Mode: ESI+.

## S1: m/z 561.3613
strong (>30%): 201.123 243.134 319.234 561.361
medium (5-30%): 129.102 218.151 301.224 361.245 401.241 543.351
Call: Formula C25H48N6O8, ion [M+H]+. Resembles deferoxamine (CC(=O)N(O)CCCCCNC(=O)CCC(=O)N(O)CCCCCNC(=O)CCC(=O)N(O)CCCCCN) but not peak for peak; possibly an isomer. Belongs to Carboxylic acids and derivatives. Retention time: 122 s.
Peaks: 561.361 C25H49N6O8+ (precursor); 401.241 C18H33N4O6+; 361.245 C16H33N4O5+; 319.234 C14H31N4O4+; 243.134 C11H19N2O4+; 201.123 C9H17N2O3+

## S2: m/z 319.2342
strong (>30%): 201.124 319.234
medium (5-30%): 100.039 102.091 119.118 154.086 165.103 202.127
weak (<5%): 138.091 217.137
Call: Ion formula C14H31N4O4+; adduct and structure open. Possibly formed in the source. Retention time: 141 s.
Peaks: 319.234 C14H31N4O4+ (precursor); 201.124 C9H17N2O3+; 165.103 C9H13N2O+; 154.086 C8H12NO2+; 119.118 C5H15N2O+; 102.091 C5H12NO+; 100.039 C4H6NO2+

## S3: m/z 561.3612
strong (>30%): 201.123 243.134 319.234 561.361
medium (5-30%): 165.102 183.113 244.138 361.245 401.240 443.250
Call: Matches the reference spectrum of deferoxamine. Formula C25H48N6O8, ion [M+H]+, structure CC(=O)N(O)CCCCCNC(=O)CCC(=O)N(O)CCCCCNC(=O)CCC(=O)N(O)CCCCCN. Retention time: 138 s.
Peaks: 561.361 C25H49N6O8+ (precursor); 443.250 C20H35N4O7+; 401.240 C18H33N4O6+; 361.245 C16H33N4O5+; 319.234 C14H31N4O4+ (piece *N(O)CCCCCNC(=O)CCC(=O)N(O)CCCCCN); 243.134 C11H19N2O4+ (piece *C(=O)CCC(=O)NCCCCCN(O)C(C)=O); 201.123 C9H17N2O3+; 183.113 C9H15N2O2+; 165.102 C9H13N2O+

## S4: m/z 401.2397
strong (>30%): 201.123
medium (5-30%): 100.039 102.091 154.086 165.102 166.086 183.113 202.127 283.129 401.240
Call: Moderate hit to Bisucaberin, O=C1CCC(=O)N(O)CCCCCNC(=O)CCC(=O)N(O)CCCCCN1; C18H32N4O6 as [M+H]+. The formula is firmer than the structure. Retention time: 136 s.
Peaks: 401.240 C18H33N4O6+ (precursor); 283.129 C13H19N2O5+; 201.123 C9H17N2O3+; 183.113 C9H15N2O2+; 166.086 C9H12NO2+; 165.102 C9H13N2O+; 154.086 C8H12NO2+; 100.039 C4H6NO2+

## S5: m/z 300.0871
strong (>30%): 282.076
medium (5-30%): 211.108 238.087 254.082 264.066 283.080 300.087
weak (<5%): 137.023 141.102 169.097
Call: Best ion formula, uncertain: C16H14NO5+. Retention time: 115 s.
Peaks: 300.087 C16H14NO5+ (precursor); 282.076 C16H12NO4+ loss of H2O; 264.066 C16H10NO3+ loss of 2 H2O; 254.082 C15H12NO3+ loss of CH2O2; 238.087 C15H12NO2+ loss of CH2O3

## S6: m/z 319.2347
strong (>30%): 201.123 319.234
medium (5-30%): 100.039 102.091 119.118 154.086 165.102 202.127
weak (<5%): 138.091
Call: Likely formula C14H30N4O4 ([M+H]+, ion C14H31N4O4+). Retention time: 135 s.
Peaks: 319.234 C14H31N4O4+ (precursor); 201.123 C9H17N2O3+; 165.102 C9H13N2O+; 154.086 C8H12NO2+; 119.118 C5H15N2O+; 102.091 C5H12NO+; 100.039 C4H6NO2+
Structure candidates for C14H30N4O4 [M+H]+, most likely first: 0.17 NCCCCCN(O)C(=O)CCC(=O)NCCCCCNO (in silico); 0.04 NCCCCCN(O)C(=O)CCC(=O)N(O)CCCCCN (in silico); 0.79 not listed

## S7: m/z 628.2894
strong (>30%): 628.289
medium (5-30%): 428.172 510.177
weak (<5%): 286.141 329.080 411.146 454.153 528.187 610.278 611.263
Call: Ion C31H40F2N7O3S+; neutral C31H39F2N7O3S, RDBE 15; structure open. Retention time: 113 s.
Peaks: 628.289 C31H40F2N7O3S+ (precursor); 611.263 C31H37F2N6O3S+ loss of NH3; 610.278 C31H38F2N7O2S+ loss of H2O; 528.187 C26H28F2N5O3S+; 510.177 C26H26F2N5O2S+; 454.153 C25H24F2N2O2S+•; 411.146 C22H21F2N4S+

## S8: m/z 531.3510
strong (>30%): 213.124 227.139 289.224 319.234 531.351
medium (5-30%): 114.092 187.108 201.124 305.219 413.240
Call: Likely formula C24H46N6O7 ([M+H]+, ion C24H47N6O7+). Retention time: 116 s.
Peaks: 531.351 C24H47N6O7+ (precursor); 413.240 C19H33N4O6+; 319.234 C14H31N4O4+; 305.219 C13H29N4O4+; 289.224 C13H29N4O3+; 227.139 C11H19N2O3+; 213.124 C10H17N2O3+; 201.124 C9H17N2O3+; 187.108 C8H15N2O3+; 114.092 C6H12NO+

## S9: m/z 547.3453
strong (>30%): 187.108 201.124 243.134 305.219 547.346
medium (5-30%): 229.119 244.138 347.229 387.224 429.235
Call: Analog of deferoxamine (CC(=O)N(O)CCCCCNC(=O)CCC(=O)N(O)CCCCCNC(=O)CCC(=O)N(O)CCCCCN); mass difference -14.0157, -CH2. (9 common, 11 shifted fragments) Likely C24H46N6O8, observed as [M+H]+. The scaffold is a hypothesis. Retention time: 124 s.
Peaks: 547.346 C24H47N6O8+ (precursor); 429.235 C19H33N4O7+; 387.224 C17H31N4O6+; 347.229 C15H31N4O5+; 305.219 C13H29N4O4+; 243.134 C11H19N2O4+; 229.119 C10H17N2O4+; 201.124 C9H17N2O3+; 187.108 C8H15N2O3+

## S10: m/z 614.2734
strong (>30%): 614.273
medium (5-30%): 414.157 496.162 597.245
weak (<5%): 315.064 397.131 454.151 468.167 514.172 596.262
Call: No annotation. Retention time: 110 s.

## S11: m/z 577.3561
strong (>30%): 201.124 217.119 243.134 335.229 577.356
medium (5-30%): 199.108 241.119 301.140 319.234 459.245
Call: Likely formula C25H48N6O9 ([M+H]+, ion C25H49N6O9+). Likely class: Fatty Acyls. Retention time: 118 s.
Peaks: 577.356 C25H49N6O9+ (precursor); 459.245 C20H35N4O8+; 335.229 C14H31N4O5+; 319.234 C14H31N4O4+; 301.140 C13H21N2O6+; 243.134 C11H19N2O4+; 241.119 C11H17N2O4+; 217.119 C9H17N2O4+; 201.124 C9H17N2O3+; 199.108 C9H15N2O3+

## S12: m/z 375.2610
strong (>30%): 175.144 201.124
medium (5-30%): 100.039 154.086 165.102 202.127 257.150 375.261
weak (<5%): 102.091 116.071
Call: Likely formula C17H34N4O5 ([M+H]+, ion C17H35N4O5+). Retention time: 109 s.
Peaks: 375.261 C17H35N4O5+ (precursor); 257.150 C12H21N2O4+; 201.124 C9H17N2O3+; 175.144 C8H19N2O2+; 165.102 C9H13N2O+; 154.086 C8H12NO2+; 102.091 C5H12NO+; 100.039 C4H6NO2+
Structure candidates for C17H34N4O5 [M+H]+, most likely first: 0.19 CCC(=O)N(O)CCCCCNC(=O)CCC(=O)N(O)CCCCCN (in silico); 0.81 not listed

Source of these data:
Sample origin: Flavobacterium sp. FV08
Acquired on: Q Exactive
Strain: Flavobacterium sp. FV08
Medium: R2A
Extract: methanol-water (1:1)
Method: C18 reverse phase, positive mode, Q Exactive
Material: culture supernatant
Study: Populus trees 153 microbial isolates
